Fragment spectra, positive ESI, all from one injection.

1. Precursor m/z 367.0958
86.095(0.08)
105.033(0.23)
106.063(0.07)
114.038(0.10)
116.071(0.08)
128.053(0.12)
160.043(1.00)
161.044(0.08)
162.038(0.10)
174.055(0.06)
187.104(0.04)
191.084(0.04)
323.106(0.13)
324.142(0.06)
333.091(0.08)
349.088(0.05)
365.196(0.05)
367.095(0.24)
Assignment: Likely formula C16H18N2O6S ([M+H]+, ion C16H19N2O6S+). Confidence 0.93. tR 3.5 min.
Peaks: 86.095 C5H12N+; 105.033 C7H5O+; 114.038 C5H8NS+; 116.071 C5H10NO2+; 128.053 C6H10NS+; 160.043 C6H10NO2S+; 174.055 C10H8NO2+; 323.106 C15H19N2O4S+; 349.088 C16H17N2O5S+; 367.095 C16H19N2O6S+ precursor
Ranked candidates for C16H18N2O6S [M+H]+: CC1(C)SC(C(NC(=O)C(=O)c2ccccc2)C(=O)O)NC1C(=O)O (in silico) 15%; CC1(C)SC(C(=O)C(NC(=O)c2ccccc2)C(=O)O)NC1C(=O)O (in silico) 6%; other 79%

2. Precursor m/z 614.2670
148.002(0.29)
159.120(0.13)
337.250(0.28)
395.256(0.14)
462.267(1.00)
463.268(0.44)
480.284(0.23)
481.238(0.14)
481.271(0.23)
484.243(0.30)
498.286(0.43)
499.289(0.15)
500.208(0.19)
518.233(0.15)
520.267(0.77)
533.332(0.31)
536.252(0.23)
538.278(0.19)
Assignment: No confident match or formula. tR 4.1 min.

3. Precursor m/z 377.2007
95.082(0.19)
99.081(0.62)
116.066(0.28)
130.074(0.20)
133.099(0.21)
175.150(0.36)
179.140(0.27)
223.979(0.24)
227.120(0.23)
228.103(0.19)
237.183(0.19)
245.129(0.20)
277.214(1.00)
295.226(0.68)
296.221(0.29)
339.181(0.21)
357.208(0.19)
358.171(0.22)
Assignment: Not annotated. tR 4.2 min.

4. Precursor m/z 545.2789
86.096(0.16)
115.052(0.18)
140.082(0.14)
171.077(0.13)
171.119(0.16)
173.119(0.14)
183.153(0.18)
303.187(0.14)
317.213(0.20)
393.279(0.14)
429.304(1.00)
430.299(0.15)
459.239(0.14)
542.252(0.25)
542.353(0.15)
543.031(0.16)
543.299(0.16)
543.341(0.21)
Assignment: No annotation. tR 5.0 min.

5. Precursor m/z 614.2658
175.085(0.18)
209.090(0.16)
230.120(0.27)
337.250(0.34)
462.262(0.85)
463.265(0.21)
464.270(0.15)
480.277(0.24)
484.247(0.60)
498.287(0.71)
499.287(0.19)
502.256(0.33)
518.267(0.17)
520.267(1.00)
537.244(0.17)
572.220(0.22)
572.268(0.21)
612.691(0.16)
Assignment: Ion formula C26H48NO11S2+; adduct and structure open. This ion alone may not settle the call. Confidence 0.91. tR 4.7 min.
Peaks: 337.250 C24H33O+; 464.270 C22H42NO7S+; 499.287 C26H43O9+; 518.267 C21H44NO11S+; 537.244 C21H45O11S2+; 572.220 C23H42NO11S2+

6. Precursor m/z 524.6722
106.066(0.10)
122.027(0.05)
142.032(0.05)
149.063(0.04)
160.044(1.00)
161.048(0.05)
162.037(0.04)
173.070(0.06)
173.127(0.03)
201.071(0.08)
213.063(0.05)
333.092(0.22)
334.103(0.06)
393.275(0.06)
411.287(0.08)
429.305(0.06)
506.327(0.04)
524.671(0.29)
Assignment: No confident match or formula. tR 5.5 min.

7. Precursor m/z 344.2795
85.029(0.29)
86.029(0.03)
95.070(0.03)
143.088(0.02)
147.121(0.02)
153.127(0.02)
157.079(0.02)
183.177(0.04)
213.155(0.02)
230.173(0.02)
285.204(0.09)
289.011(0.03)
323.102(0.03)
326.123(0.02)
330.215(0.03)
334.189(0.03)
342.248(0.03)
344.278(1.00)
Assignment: Ion formula C19H38NO4+; adduct and structure open. Likely class: Fatty Acyls. Confidence 1.00. tR 6.1 min.
Peaks: 85.029 C4H5O2+; 153.127 C10H17O+; 230.173 C12H24NO3+; 285.204 C16H29O4+; 344.278 C19H38NO4+ precursor

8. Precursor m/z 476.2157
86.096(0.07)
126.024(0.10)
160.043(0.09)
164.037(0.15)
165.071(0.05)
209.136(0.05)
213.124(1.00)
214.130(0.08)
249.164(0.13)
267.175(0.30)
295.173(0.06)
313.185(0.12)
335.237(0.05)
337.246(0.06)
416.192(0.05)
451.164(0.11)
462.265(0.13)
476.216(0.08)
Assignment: Unassigned. tR 4.2 min.

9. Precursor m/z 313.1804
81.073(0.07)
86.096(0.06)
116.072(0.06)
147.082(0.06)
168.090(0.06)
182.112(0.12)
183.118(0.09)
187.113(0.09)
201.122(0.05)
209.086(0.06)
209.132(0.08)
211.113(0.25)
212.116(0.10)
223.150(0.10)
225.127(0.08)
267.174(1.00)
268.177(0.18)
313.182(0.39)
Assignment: Ion formula C20H25O3+; adduct and structure open. Confidence 0.95. tR 4.0 min.
Peaks: 183.118 C14H15+; 187.113 C13H15O+; 209.132 C16H17+; 211.113 C15H15O+; 223.150 C17H19+; 225.127 C16H17O+; 267.174 C19H23O+; 313.182 C20H25O3+ precursor

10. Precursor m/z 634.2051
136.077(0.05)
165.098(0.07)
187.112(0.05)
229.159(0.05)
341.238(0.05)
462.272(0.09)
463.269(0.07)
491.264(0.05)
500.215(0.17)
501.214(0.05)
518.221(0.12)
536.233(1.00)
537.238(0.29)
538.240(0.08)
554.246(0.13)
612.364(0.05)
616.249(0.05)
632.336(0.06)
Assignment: No confident match or formula. tR 4.7 min.

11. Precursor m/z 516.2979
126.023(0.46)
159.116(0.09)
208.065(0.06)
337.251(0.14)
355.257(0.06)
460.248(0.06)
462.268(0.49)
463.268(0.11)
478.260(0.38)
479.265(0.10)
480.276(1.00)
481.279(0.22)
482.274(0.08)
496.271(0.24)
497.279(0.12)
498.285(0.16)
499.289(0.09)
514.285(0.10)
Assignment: Level 3: C26H45NO7S | [M+H]+ | taurohyocholic acid or isomer | CC(CCC(=O)NCCS(=O)(=O)O)C1CCC2C3C(O)C(O)C4CC(O)CCC4(C)C3CCC12C. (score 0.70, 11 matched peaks). tR 4.2 min.
Peaks: 126.023 C2H8NO3S+; 337.251 C24H33O+; 462.268 C26H40NO4S+; 463.268 C23H43O7S+; 480.276 C26H42NO5S+; 498.285 C26H44NO6S+

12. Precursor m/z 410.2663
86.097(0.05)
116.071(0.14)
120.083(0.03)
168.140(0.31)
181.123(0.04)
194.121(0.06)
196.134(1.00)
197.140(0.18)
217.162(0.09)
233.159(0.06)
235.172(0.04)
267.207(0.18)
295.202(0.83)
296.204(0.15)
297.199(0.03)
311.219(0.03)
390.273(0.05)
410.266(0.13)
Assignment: Likely formula C21H35N3O5 ([M+H]+, ion C21H36N3O5+). Likely class: Carboxylic acids and derivatives. Confidence 0.95. tR 4.3 min.
Peaks: 86.097 C5H12N+; 116.071 C5H10NO2+; 168.140 C10H18NO+; 196.134 C11H18NO2+; 267.207 C15H27N2O2+; 295.202 C16H27N2O3+; 410.266 C21H36N3O5+ precursor

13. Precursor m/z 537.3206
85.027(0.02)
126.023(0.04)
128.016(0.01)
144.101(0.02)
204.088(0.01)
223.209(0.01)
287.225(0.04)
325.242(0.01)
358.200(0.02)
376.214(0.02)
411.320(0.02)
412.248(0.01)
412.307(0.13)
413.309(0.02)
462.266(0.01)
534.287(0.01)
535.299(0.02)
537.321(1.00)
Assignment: Likely formula C25H48N2O8S ([M+H]+, ion C25H49N2O8S+). Likely class: Fatty Acyls. Confidence 0.91. tR 4.8 min.
Peaks: 85.027 C4H5O2+; 126.023 C2H8NO3S+; 128.016 C5H6NOS+; 144.101 C7H14NO2+; 204.088 C8H14NO5+; 376.214 C18H34NO5S+; 411.320 C23H43N2O4+; 412.307 C23H42NO5+; 537.321 C25H49N2O8S+ precursor
Ranked candidates for C25H48N2O8S [M+H]+: C[N+](C)(C)CC(CC(=O)[O-])OC(=O)CCCCCCCCCCCCCCC(=O)NCCS(=O)(=O)O (in silico) 19%; other 81%

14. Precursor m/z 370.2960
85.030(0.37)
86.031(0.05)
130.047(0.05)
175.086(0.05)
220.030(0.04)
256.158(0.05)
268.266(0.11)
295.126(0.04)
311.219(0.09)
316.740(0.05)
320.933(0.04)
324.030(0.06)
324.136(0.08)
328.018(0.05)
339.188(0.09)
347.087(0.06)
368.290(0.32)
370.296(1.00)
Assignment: acylcarnitine; CAR 14:1; C21H39NO4; [M+H]+. The chain is known only by its carbons and double bonds. tR 6.4 min.
Peaks: 85.030 C4H5O2+; 311.219 C18H31O4+; 370.296 C21H40NO4+ precursor

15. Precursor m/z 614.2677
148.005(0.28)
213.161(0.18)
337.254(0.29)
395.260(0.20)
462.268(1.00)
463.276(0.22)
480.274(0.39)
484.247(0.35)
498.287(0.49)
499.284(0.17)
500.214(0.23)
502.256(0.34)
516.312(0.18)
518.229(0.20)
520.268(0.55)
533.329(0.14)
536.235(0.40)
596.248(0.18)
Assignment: No annotation. tR 4.1 min.

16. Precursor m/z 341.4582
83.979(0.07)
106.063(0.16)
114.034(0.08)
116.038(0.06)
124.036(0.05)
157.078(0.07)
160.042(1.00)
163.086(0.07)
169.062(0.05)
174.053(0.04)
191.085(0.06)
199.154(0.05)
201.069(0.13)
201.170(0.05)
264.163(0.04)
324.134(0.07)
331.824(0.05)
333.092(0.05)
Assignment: Unknown. tR 4.4 min.

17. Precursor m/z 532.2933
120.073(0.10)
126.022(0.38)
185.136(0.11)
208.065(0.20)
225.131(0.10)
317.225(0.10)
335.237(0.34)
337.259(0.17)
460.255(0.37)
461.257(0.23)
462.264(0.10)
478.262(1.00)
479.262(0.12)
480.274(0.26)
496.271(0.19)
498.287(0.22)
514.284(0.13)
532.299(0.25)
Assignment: Likely formula C26H45NO8S ([M+H]+, ion C26H46NO8S+). Likely class: Steroids and steroid derivatives. Confidence 0.92. tR 4.0 min.
Peaks: 126.022 C2H8NO3S+; 185.136 C11H21S+; 208.065 C7H14NO4S+; 317.225 C24H29+; 460.255 C26H38NO4S+; 461.257 C23H41O7S+; 478.262 C26H40NO5S+; 496.271 C26H42NO6S+; 514.284 C26H44NO7S+; 532.299 C26H46NO8S+ precursor
Ranked candidates for C26H45NO8S [M+H]+: CC(CCC(=O)NCCS(=O)(=O)O)C1CCC2C3C(O)CC4C(O)C(O)CCC4(C)C3CC(O)C12C 16%; CC(CCC(=O)NCCS(=O)(=O)O)C1CCC2(O)C3C(O)CC4CC(O)CC(O)C4(C)C3CCC12C 5%; CCC12CCC(O)CC1C(O)C(O)C1C3CCC(C(C)CCC(=O)NCCS(=O)(=O)O)C3C(O)CC12 4%; CC(CCC(=O)NCCS(=O)(=O)O)C1CCC2C3C(O)C(O)C4CC(O)CCC4(C)C3CC(O)C12C (in silico) 4%; other 71%

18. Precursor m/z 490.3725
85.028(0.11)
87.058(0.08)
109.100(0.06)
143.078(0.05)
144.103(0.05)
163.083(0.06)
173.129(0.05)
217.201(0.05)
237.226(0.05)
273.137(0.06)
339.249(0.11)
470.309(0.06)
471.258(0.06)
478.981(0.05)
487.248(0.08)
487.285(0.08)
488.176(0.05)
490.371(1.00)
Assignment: No confident match or formula. tR 5.5 min.

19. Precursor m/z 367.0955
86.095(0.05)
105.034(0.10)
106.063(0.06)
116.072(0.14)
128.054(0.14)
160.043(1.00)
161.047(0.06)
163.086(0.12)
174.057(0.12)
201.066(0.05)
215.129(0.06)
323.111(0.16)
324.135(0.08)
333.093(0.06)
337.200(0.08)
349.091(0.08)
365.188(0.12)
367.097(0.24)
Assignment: Likely formula C16H18N2O6S ([M+H]+, ion C16H19N2O6S+). Confidence 0.91. tR 3.6 min.
Peaks: 86.095 C5H12N+; 105.034 C7H5O+; 128.054 C6H10NS+; 160.043 C6H10NO2S+; 163.086 C9H11N2O+; 174.057 C7H12NO2S+; 201.066 C11H9N2O2+; 367.097 C16H19N2O6S+ precursor
Ranked candidates for C16H18N2O6S [M+H]+: CC1(C)SC(C(NC(=O)C(=O)c2ccccc2)C(=O)O)NC1C(=O)O (in silico) 15%; CC1(C)SC(C(=O)C(NC(=O)c2ccccc2)C(=O)O)NC1C(=O)O (in silico) 6%; other 79%

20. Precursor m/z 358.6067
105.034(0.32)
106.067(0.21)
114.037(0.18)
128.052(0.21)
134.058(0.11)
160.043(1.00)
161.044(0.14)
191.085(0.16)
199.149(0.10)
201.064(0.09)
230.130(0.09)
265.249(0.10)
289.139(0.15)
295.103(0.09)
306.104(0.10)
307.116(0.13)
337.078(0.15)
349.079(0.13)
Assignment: No confident match or formula. tR 4.6 min.

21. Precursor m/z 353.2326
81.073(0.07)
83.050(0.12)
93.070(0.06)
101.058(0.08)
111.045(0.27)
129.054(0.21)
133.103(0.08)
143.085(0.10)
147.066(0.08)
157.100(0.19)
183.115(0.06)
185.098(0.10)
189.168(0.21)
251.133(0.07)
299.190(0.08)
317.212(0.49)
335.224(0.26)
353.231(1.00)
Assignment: Ion formula C20H33O5+; adduct and structure open. Confidence 1.00. tR 4.1 min.
Peaks: 83.050 C5H7O+; 93.070 C7H9+; 101.058 C5H9O2+; 111.045 C6H7O2+; 129.054 C6H9O3+; 133.103 C10H13+; 143.085 C11H11+; 147.066 C6H11O4+; 157.100 C12H13+; 183.115 C14H15+; 185.098 C13H13O+; 317.212 C20H29O3+; 335.224 C20H31O4+; 353.231 C20H33O5+ precursor

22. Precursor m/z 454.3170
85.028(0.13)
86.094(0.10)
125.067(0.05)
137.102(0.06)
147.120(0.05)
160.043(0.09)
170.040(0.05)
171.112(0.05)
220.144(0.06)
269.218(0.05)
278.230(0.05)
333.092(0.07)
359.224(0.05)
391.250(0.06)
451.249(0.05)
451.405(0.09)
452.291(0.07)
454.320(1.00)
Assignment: Unknown. tR 5.6 min.

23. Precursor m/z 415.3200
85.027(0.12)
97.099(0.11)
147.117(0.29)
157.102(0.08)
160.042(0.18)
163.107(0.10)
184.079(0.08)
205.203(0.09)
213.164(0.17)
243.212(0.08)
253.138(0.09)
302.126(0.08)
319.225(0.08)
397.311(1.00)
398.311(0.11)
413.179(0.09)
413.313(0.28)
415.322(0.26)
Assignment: Ion formula C27H43O3+; adduct and structure open. Confidence 0.93. tR 6.1 min.
Peaks: 85.027 C4H5O2+; 147.117 C11H15+; 157.102 C12H13+; 213.164 C16H21+; 243.212 C18H27+; 319.225 C20H31O3+; 397.311 C27H41O2+; 415.322 C27H43O3+ precursor

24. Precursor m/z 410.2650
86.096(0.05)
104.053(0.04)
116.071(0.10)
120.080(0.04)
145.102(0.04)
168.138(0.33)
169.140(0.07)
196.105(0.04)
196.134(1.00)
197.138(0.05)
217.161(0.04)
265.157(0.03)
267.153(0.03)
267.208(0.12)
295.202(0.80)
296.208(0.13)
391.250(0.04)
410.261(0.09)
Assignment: Likely formula C21H35N3O5 ([M+H]+, ion C21H36N3O5+). Confidence 0.95. tR 4.3 min.
Peaks: 86.096 C5H12N+; 116.071 C5H10NO2+; 120.080 C8H10N+; 168.138 C10H18NO+; 196.134 C11H18NO2+; 295.202 C16H27N2O3+; 410.261 C21H36N3O5+ precursor

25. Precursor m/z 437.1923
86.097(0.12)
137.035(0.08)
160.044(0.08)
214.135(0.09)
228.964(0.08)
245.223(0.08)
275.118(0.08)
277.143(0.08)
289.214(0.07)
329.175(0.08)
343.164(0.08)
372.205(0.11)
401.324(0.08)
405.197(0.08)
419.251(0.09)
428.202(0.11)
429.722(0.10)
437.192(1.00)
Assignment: Unassigned. tR 6.4 min.

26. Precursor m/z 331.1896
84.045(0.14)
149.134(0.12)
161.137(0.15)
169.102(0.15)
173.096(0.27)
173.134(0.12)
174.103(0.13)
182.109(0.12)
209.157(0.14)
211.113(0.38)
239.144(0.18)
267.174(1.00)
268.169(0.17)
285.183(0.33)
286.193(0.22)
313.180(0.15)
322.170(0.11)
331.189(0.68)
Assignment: Ion formula C20H27O4+; adduct and structure open. Confidence 0.98. tR 4.0 min.
Peaks: 149.134 C11H17+; 169.102 C13H13+; 173.096 C12H13O+; 173.134 C13H17+; 211.113 C15H15O+; 239.144 C17H19O+; 267.174 C19H23O+; 285.183 C19H25O2+; 313.180 C20H25O3+; 331.189 C20H27O4+ precursor

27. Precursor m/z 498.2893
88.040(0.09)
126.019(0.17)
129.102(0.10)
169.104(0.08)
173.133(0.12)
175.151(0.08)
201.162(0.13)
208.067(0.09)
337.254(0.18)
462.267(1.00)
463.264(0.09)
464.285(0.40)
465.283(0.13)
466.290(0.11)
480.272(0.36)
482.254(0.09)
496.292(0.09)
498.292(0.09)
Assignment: Ion formula C26H44NO6S+; adduct and structure open. Likely class: Steroids and steroid derivatives. Confidence 0.96. tR 5.2 min.
Peaks: 88.040 C3H6NO2+; 126.019 C5H4NO3+; 169.104 C10H17S+; 173.133 C13H17+; 175.151 C10H23S+; 201.162 C15H21+; 462.267 C26H40NO4S+; 482.254 C25H40NO6S+; 498.292 C26H44NO6S+ precursor

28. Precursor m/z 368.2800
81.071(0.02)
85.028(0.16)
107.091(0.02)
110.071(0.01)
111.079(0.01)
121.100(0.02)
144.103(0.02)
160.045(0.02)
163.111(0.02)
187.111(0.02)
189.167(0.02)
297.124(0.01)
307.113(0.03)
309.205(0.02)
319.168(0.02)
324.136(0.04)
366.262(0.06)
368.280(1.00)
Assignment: Level 3: CAR 14:2 | C21H37NO4 | [M+H]+. tR 6.0 min.
Peaks: 81.071 C6H9+; 85.028 C4H5O2+; 111.079 C7H11O+; 121.100 C9H13+; 144.103 C7H14NO2+; 163.111 C11H15O+; 187.111 C13H15O+; 309.205 C18H29O4+; 368.280 C21H38NO4+ precursor

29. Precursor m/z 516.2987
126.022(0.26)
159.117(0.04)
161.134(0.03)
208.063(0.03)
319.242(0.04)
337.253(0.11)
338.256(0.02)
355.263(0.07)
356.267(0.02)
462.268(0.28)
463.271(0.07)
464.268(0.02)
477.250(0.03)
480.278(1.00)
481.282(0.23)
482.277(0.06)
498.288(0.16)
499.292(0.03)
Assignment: Level 2: taurohyocholic acid | C26H45NO7S | [M+H]+ | CC(CCC(=O)NCCS(=O)(=O)O)C1CCC2C3C(O)C(O)C4CC(O)CCC4(C)C3CCC12C. Class: Lipids and lipid-like molecules / Steroids and steroid derivatives. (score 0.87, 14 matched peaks). tR 4.0 min.
Peaks: 126.022 C2H8NO3S+; 462.268 C26H40NO4S+; 464.268 C22H42NO7S+; 480.278 C26H42NO5S+; 498.288 C26H44NO6S+

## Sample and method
Organism: Mus musculus
Mass spectrometer: maXis
Preparation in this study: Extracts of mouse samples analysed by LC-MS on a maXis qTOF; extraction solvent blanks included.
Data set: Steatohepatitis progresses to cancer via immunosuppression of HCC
